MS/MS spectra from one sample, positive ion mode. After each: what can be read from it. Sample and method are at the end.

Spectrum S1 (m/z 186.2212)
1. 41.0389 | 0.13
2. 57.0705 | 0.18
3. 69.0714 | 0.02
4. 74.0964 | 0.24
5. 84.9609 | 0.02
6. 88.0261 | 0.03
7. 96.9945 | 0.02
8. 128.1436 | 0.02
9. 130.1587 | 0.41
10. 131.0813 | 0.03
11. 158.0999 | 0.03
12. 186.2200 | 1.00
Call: Composition C12H28N+; not identified further. Class: Organonitrogen compounds. Confidence 1.00.
Assigned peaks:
- 186.2200 = precursor
- 130.1587 = C8H20N+ (C4H8 lost)
- 128.1436 = C8H18N+ (C4H10 lost)
- 74.0964 = C4H12N+
- 57.0705 = C4H9+
- 41.0389 = C3H5+

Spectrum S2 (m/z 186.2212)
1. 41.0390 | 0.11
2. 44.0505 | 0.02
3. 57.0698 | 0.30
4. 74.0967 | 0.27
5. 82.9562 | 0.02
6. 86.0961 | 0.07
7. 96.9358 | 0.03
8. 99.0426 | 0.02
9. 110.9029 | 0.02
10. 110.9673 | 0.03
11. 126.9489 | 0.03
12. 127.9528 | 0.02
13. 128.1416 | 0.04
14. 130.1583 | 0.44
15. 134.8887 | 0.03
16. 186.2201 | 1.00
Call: Composition C12H28N+; not identified further. Class: Organonitrogen compounds. Confidence 1.00.
Assigned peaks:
- 186.2201 = precursor
- 130.1583 = C8H20N+ (C4H8 lost)
- 86.0961 = C5H12N+
- 74.0967 = C4H12N+
- 57.0698 = C4H9+
- 41.0390 = C3H5+

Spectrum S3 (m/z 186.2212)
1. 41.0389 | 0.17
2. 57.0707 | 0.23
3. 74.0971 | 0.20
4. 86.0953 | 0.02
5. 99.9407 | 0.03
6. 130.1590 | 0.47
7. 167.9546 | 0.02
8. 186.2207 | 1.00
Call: Composition C12H28N+; not identified further. Confidence 1.00.
Assigned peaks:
- 186.2207 = precursor
- 130.1590 = C8H20N+ (C4H8 lost)
- 86.0953 = C5H12N+
- 74.0971 = C4H12N+
- 57.0707 = C4H9+
- 41.0389 = C3H5+

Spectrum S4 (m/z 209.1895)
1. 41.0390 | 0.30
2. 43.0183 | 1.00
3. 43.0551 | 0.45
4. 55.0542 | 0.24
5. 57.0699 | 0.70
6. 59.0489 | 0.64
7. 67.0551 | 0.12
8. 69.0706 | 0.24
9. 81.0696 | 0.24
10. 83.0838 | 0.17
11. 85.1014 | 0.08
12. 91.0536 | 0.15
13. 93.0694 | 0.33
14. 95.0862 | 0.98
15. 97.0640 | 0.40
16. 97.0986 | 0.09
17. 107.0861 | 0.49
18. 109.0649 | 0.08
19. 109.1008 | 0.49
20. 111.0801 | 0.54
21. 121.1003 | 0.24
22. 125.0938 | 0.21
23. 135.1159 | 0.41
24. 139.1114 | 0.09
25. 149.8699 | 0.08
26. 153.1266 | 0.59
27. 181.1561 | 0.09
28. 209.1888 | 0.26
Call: Composition C14H25O+; not identified further. Confidence 1.00.
Assigned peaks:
- 209.1888 = precursor
- 153.1266 = C10H17O+ (C4H8 lost)
- 139.1114 = C9H15O+ (C5H10 lost)
- 135.1159 = C10H15+ (C4H10O lost)
- 121.1003 = C9H13+ (C5H12O lost)
- 111.0801 = C7H11O+ (C7H14 lost)
- 109.1008 = C8H13+
- 109.0649 = C7H9O+
- 107.0861 = C8H11+
- 97.0640 = C6H9O+
- 95.0862 = C7H11+
- 93.0694 = C7H9+
- 91.0536 = C7H7+
- 85.1014 = C6H13+
- 81.0696 = C6H9+
- 69.0706 = C5H9+
- 67.0551 = C5H7+
- 59.0489 = C3H7O+
- 57.0699 = C4H9+
- 55.0542 = C4H7+
- 43.0551 = C3H7+
- 43.0183 = C2H3O+
- 41.0390 = C3H5+

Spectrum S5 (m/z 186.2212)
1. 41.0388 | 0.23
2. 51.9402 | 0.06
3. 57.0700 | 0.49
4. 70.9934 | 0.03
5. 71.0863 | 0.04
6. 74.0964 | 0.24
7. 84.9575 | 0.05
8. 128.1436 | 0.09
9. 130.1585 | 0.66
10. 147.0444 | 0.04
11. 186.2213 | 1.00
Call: Composition C12H28N+; not identified further. Confidence 1.00.
Assigned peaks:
- 186.2213 = precursor
- 130.1585 = C8H20N+ (C4H8 lost)
- 128.1436 = C8H18N+ (C4H10 lost)
- 74.0964 = C4H12N+
- 71.0863 = C5H11+
- 57.0700 = C4H9+
- 41.0388 = C3H5+

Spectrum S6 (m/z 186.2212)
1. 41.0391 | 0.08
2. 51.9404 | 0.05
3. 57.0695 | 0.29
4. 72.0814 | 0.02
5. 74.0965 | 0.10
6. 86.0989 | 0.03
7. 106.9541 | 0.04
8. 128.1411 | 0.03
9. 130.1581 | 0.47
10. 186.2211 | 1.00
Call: Composition C12H28N+; not identified further. Class: Organonitrogen compounds. Confidence 1.00.
Assigned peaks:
- 186.2211 = precursor
- 130.1581 = C8H20N+ (C4H8 lost)
- 74.0965 = C4H12N+
- 72.0814 = C4H10N+
- 57.0695 = C4H9+
- 41.0391 = C3H5+

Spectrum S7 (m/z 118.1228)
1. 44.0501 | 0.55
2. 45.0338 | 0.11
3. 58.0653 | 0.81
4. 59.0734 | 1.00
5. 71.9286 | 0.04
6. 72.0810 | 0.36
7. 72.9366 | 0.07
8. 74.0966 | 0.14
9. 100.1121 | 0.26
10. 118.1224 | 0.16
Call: Composition C6H16NO+; not identified further. Class: Organonitrogen compounds. Confidence 1.00.
Assigned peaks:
- 118.1224 = precursor
- 100.1121 = C6H14N+ (H2O lost)
- 74.0966 = C4H12N+ (C2H4O lost)
- 72.0810 = C4H10N+ (C2H6O lost)
- 58.0653 = C3H8N+ (C3H8O lost)
- 45.0338 = C2H5O+ (C4H11N lost)
- 44.0501 = C2H6N+ (C4H10O lost)

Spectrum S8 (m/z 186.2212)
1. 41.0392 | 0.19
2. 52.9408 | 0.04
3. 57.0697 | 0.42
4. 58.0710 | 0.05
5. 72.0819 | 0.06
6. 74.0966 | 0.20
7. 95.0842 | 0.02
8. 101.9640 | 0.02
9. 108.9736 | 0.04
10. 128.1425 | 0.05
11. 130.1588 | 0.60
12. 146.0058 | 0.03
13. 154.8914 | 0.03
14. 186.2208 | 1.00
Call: Composition C12H28N+; not identified further. Class: Organonitrogen compounds. Confidence 1.00.
Assigned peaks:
- 186.2208 = precursor
- 130.1588 = C8H20N+ (C4H8 lost)
- 128.1425 = C8H18N+ (C4H10 lost)
- 74.0966 = C4H12N+
- 57.0697 = C4H9+
- 41.0392 = C3H5+

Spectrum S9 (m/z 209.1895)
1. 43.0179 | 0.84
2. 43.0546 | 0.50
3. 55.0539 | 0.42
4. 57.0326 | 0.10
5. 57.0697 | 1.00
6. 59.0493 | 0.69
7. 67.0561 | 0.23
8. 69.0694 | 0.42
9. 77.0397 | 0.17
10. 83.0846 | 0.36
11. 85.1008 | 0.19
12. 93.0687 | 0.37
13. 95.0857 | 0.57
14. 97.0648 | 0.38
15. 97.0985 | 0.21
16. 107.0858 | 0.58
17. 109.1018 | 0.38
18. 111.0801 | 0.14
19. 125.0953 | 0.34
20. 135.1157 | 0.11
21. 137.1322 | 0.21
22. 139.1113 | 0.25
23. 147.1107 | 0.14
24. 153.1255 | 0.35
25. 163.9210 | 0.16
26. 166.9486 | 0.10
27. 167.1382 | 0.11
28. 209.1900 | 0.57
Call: Composition C14H25O+; not identified further. Confidence 1.00.
Assigned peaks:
- 209.1900 = precursor
- 139.1113 = C9H15O+ (C5H10 lost)
- 137.1322 = C10H17+ (C4H8O lost)
- 135.1157 = C10H15+ (C4H10O lost)
- 125.0953 = C8H13O+ (C6H12 lost)
- 111.0801 = C7H11O+ (C7H14 lost)
- 109.1018 = C8H13+
- 107.0858 = C8H11+
- 97.0648 = C6H9O+
- 95.0857 = C7H11+
- 93.0687 = C7H9+
- 85.1008 = C6H13+
- 83.0846 = C6H11+
- 69.0694 = C5H9+
- 59.0493 = C3H7O+
- 57.0697 = C4H9+
- 57.0326 = C3H5O+
- 55.0539 = C4H7+
- 43.0546 = C3H7+
- 43.0179 = C2H3O+
Possible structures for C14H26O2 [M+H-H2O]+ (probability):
- 2,4,7,9-Tetramethyl-5-decyne-4,7-diol, CC(C)CC(C)(O)C#CC(C)(O)CC(C)C (0.22)
- none of these (0.78)

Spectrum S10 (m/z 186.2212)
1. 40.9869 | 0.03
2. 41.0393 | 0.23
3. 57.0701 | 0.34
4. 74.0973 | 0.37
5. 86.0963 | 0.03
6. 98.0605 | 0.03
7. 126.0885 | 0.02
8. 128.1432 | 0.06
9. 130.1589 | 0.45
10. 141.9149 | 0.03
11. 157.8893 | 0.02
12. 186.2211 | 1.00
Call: Composition C12H28N+; not identified further. Class: Organonitrogen compounds. Confidence 1.00.
Assigned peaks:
- 186.2211 = precursor
- 130.1589 = C8H20N+ (C4H8 lost)
- 128.1432 = C8H18N+ (C4H10 lost)
- 86.0963 = C5H12N+
- 74.0973 = C4H12N+
- 57.0701 = C4H9+
- 41.0393 = C3H5+

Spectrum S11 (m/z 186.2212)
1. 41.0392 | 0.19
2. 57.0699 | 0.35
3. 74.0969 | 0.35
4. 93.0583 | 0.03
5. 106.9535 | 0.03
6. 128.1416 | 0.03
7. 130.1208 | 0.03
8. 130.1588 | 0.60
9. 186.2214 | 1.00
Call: Composition C12H28N+; not identified further. Class: Organonitrogen compounds. Confidence 1.00.
Assigned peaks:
- 186.2214 = precursor
- 130.1588 = C8H20N+ (C4H8 lost)
- 74.0969 = C4H12N+
- 57.0699 = C4H9+
- 41.0392 = C3H5+

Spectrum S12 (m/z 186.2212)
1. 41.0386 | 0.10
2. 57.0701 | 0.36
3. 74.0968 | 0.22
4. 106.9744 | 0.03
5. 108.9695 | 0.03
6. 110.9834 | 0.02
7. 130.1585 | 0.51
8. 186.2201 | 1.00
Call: Composition C12H28N+; not identified further. Class: Organonitrogen compounds. Confidence 1.00.
Assigned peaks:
- 186.2201 = precursor
- 130.1585 = C8H20N+ (C4H8 lost)
- 74.0968 = C4H12N+
- 57.0701 = C4H9+
- 41.0386 = C3H5+

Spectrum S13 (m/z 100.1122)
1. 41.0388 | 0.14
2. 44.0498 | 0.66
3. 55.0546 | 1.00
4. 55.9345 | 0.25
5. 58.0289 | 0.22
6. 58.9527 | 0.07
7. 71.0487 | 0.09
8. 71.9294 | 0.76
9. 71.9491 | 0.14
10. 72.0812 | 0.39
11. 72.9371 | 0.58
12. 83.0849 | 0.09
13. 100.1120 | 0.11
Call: C6H14N+; most likely C6H13N as [M+H]+. No structure assigned. Confidence 0.97.
Assigned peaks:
- 100.1120 = precursor
- 83.0849 = C6H11+ (NH3 lost)
- 72.0812 = C4H10N+ (C2H4 lost)
- 55.0546 = C4H7+ (C2H7N lost)
- 44.0498 = C2H6N+ (C4H8 lost)
- 41.0388 = C3H5+ (C3H9N lost)
Possible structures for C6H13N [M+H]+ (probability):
- CC1CCCCN1 (0.23)
- 4-Methylpiperidine, CC1CCNCC1 (0.06)
- Hexamethyleneimine, C1CCCNCC1 (0.05)
- Cyclohexylamine, NC1CCCCC1 (0.05)
- none of these (0.61)

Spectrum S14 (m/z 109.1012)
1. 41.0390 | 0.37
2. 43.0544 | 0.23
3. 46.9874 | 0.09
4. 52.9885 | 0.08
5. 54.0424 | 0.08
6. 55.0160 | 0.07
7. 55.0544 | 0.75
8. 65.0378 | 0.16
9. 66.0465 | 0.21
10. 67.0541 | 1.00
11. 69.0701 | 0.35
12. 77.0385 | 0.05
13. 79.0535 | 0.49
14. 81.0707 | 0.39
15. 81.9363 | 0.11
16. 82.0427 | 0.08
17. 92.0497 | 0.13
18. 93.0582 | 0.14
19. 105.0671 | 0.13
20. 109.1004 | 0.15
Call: Composition C8H13+; not identified further. Confidence 0.99.
Assigned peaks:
- 109.1004 = precursor
- 81.0707 = C6H9+ (C2H4 lost)
- 79.0535 = C6H7+ (C2H6 lost)
- 69.0701 = C5H9+ (C3H4 lost)
- 67.0541 = C5H7+ (C3H6 lost)
- 65.0378 = C5H5+ (C3H8 lost)
- 55.0544 = C4H7+ (C4H6 lost)
- 43.0544 = C3H7+ (C5H6 lost)
- 41.0390 = C3H5+ (C5H8 lost)

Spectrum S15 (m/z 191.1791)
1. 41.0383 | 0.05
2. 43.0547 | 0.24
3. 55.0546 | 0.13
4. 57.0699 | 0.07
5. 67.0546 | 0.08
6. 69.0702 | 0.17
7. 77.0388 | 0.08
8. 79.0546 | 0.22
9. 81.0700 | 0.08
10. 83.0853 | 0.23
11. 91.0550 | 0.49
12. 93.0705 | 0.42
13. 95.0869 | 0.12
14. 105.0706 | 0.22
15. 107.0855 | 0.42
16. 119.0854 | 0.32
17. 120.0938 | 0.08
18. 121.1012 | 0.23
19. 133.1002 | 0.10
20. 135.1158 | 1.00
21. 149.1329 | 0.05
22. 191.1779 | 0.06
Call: Composition C14H23+; not identified further. Confidence 1.00.
Assigned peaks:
- 191.1779 = precursor
- 149.1329 = C11H17+ (C3H6 lost)
- 135.1158 = C10H15+ (C4H8 lost)
- 133.1002 = C10H13+ (C4H10 lost)
- 121.1012 = C9H13+ (C5H10 lost)
- 119.0854 = C9H11+ (C5H12 lost)
- 107.0855 = C8H11+ (C6H12 lost)
- 105.0706 = C8H9+ (C6H14 lost)
- 93.0705 = C7H9+ (C7H14 lost)
- 91.0550 = C7H7+
- 83.0853 = C6H11+
- 81.0700 = C6H9+
- 79.0546 = C6H7+
- 77.0388 = C6H5+
- 69.0702 = C5H9+
- 67.0546 = C5H7+
- 57.0699 = C4H9+
- 55.0546 = C4H7+
- 43.0547 = C3H7+
- 41.0383 = C3H5+

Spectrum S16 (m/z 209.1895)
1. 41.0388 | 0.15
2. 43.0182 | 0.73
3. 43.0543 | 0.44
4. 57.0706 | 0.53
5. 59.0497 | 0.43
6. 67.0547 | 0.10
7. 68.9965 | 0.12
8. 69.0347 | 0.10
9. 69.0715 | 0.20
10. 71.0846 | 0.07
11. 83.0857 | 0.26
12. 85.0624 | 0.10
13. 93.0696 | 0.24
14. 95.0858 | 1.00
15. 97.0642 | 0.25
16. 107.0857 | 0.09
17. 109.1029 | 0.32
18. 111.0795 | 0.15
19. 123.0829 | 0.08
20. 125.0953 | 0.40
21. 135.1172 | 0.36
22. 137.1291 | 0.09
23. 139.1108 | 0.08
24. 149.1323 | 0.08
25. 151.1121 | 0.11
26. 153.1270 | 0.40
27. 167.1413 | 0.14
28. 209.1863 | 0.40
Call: Composition C14H25O+; not identified further. Confidence 1.00.
Assigned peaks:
- 153.1270 = C10H17O+ (C4H8 lost)
- 151.1121 = C10H15O+ (C4H10 lost)
- 149.1323 = C11H17+ (C3H8O lost)
- 139.1108 = C9H15O+ (C5H10 lost)
- 135.1172 = C10H15+ (C4H10O lost)
- 125.0953 = C8H13O+ (C6H12 lost)
- 111.0795 = C7H11O+ (C7H14 lost)
- 107.0857 = C8H11+
- 97.0642 = C6H9O+
- 95.0858 = C7H11+
- 93.0696 = C7H9+
- 83.0857 = C6H11+
- 71.0846 = C5H11+
- 67.0547 = C5H7+
- 59.0497 = C3H7O+
- 57.0706 = C4H9+
- 43.0543 = C3H7+
- 43.0182 = C2H3O+
- 41.0388 = C3H5+

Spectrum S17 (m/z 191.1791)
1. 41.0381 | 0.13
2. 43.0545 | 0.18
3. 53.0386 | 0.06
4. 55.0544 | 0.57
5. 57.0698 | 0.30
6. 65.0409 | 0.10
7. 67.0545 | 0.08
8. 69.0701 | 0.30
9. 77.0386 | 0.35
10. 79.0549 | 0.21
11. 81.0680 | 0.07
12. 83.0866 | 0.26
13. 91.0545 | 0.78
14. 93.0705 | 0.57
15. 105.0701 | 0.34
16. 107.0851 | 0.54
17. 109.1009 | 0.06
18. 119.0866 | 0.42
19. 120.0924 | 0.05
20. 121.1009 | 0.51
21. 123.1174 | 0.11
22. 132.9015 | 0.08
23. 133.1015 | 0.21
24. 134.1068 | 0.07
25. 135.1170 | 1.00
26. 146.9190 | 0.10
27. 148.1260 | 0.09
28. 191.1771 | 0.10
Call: Composition C14H23+; not identified further. Confidence 1.00.
Assigned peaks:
- 191.1771 = precursor
- 135.1170 = C10H15+ (C4H8 lost)
- 133.1015 = C10H13+ (C4H10 lost)
- 123.1174 = C9H15+ (C5H8 lost)
- 121.1009 = C9H13+ (C5H10 lost)
- 109.1009 = C8H13+ (C6H10 lost)
- 107.0851 = C8H11+ (C6H12 lost)
- 105.0701 = C8H9+ (C6H14 lost)
- 93.0705 = C7H9+ (C7H14 lost)
- 91.0545 = C7H7+
- 79.0549 = C6H7+
- 77.0386 = C6H5+
- 69.0701 = C5H9+
- 67.0545 = C5H7+
- 57.0698 = C4H9+
- 55.0544 = C4H7+
- 53.0386 = C4H5+
- 43.0545 = C3H7+
- 41.0381 = C3H5+

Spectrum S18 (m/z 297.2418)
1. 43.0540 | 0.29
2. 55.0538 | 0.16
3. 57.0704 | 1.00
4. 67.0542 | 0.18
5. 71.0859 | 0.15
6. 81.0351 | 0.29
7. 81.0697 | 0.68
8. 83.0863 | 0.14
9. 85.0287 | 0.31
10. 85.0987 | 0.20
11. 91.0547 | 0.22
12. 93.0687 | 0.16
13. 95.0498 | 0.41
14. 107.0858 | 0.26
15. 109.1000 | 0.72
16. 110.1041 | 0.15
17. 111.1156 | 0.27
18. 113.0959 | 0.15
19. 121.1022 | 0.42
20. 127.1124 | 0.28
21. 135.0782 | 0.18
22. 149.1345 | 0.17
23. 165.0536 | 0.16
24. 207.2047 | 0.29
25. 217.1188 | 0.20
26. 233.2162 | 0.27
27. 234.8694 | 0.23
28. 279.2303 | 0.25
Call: Composition C18H33O3+; not identified further. Confidence 0.99.
Assigned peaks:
- 279.2303 = C18H31O2+ (H2O lost)
- 127.1124 = C8H15O+
- 113.0959 = C7H13O+
- 111.1156 = C8H15+
- 109.1000 = C8H13+
- 107.0858 = C8H11+
- 95.0498 = C6H7O+
- 93.0687 = C7H9+
- 91.0547 = C7H7+
- 85.0287 = C4H5O2+
- 83.0863 = C6H11+
- 81.0697 = C6H9+
- 71.0859 = C5H11+
- 67.0542 = C5H7+
- 57.0704 = C4H9+
- 55.0538 = C4H7+
- 43.0540 = C3H7+

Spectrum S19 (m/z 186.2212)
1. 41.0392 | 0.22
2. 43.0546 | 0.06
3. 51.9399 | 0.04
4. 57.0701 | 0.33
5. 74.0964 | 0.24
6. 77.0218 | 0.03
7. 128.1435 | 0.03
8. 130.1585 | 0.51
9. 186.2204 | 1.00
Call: Composition C12H28N+; not identified further. Class: Organonitrogen compounds. Confidence 1.00.
Assigned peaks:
- 186.2204 = precursor
- 130.1585 = C8H20N+ (C4H8 lost)
- 128.1435 = C8H18N+ (C4H10 lost)
- 74.0964 = C4H12N+
- 57.0701 = C4H9+
- 43.0546 = C3H7+
- 41.0392 = C3H5+

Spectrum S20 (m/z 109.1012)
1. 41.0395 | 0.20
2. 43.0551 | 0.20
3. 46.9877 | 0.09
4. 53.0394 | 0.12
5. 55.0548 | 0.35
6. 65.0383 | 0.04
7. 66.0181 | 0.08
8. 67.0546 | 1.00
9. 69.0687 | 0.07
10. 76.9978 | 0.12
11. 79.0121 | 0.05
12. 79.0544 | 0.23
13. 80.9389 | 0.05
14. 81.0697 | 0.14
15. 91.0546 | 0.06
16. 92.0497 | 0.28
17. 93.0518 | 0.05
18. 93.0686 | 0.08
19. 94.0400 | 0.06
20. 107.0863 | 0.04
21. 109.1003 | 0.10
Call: Composition C8H13+; not identified further. Confidence 0.99.
Assigned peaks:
- 109.1003 = precursor
- 81.0697 = C6H9+ (C2H4 lost)
- 79.0544 = C6H7+ (C2H6 lost)
- 69.0687 = C5H9+ (C3H4 lost)
- 67.0546 = C5H7+ (C3H6 lost)
- 65.0383 = C5H5+ (C3H8 lost)
- 55.0548 = C4H7+ (C4H6 lost)
- 53.0394 = C4H5+ (C4H8 lost)
- 43.0551 = C3H7+ (C5H6 lost)
- 41.0395 = C3H5+ (C5H8 lost)

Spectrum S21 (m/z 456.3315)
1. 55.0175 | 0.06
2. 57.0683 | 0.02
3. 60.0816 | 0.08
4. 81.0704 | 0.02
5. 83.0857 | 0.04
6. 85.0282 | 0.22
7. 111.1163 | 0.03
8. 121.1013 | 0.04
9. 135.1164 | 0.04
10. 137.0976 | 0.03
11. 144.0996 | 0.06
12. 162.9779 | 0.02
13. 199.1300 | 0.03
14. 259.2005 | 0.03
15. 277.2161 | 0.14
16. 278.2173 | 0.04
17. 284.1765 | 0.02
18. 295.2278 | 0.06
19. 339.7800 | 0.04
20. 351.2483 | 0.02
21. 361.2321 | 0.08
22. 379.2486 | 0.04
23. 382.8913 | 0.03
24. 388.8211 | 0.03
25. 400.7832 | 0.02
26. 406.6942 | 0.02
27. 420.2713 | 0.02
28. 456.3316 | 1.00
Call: Fragments are those of a acylcarnitine. Mass fits CAR 18:2;O2, C25H45NO6, as [M+H]+.
Assigned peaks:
- 456.3316 = precursor
- 379.2486 = C22H35O5+ (C3H11NO lost)
- 295.2278 = C18H31O3+
- 277.2161 = C18H29O2+
- 135.1164 = C10H15+
- 121.1013 = C9H13+
- 111.1163 = C8H15+
- 85.0282 = C4H5O2+
- 83.0857 = C6H11+
- 81.0704 = C6H9+
- 60.0816 = C3H10N+
- 55.0175 = C3H3O+

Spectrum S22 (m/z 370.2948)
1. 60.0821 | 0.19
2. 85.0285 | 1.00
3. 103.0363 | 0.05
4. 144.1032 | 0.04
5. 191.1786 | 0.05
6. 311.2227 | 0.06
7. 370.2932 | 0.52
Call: Fragments are those of a acylcarnitine. Mass fits CAR 14:1, C21H39NO4, as [M+H]+.
Assigned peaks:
- 370.2932 = precursor
- 311.2227 = C18H31O4+ (C3H9N lost)
- 191.1786 = C14H23+
- 85.0285 = C4H5O2+

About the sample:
Organism or sample type: Homo sapiens
MS platform: 6545 Q-TOF LC/MS
Study: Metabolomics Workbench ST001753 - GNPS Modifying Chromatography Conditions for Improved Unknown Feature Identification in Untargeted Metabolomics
